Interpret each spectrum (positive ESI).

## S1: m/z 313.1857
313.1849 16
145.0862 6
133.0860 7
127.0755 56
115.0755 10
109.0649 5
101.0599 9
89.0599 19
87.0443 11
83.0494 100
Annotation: C13H29O8+; most likely C13H28O8 as [M+H]+. No structure assigned. Elutes at 2.9 min.
Candidates for C13H28O8 [M+H]+, with the chance of each: pentaerythritol ethoxylate (3/4 EO/OH), OCCOCC(COCCO)(COCCO)COCCO (0.16); OCCOCCOCC(CO)(COCCO)COCCO (0.05); something else (0.79)

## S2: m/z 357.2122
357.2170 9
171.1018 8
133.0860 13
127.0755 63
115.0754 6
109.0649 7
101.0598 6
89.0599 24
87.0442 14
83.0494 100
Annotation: C15H33O9+; most likely C15H32O9 as [M+H]+. No structure assigned. Class: Organooxygen compounds. Elutes at 3.4 min.

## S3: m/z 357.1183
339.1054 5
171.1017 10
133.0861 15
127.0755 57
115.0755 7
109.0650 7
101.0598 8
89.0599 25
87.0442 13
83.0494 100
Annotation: Fragment formulas: 133.0861 C6H13O3+, 127.0755 C7H11O2+, 89.0599 C4H9O2+, 83.0494 C5H7O+. Composition C16H21O9+; not identified further. Elutes at 3.5 min.

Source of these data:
Source given for the study: environmental samples
Acquired on: Q Exactive
Study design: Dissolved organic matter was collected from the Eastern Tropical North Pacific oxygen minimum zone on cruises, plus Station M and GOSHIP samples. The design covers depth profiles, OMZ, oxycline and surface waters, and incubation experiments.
Extract: solid phase extraction (PPL), methanol
Material: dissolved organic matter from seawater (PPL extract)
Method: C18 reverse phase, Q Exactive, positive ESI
Study: Lab ETNP 2017 and 2018
Repository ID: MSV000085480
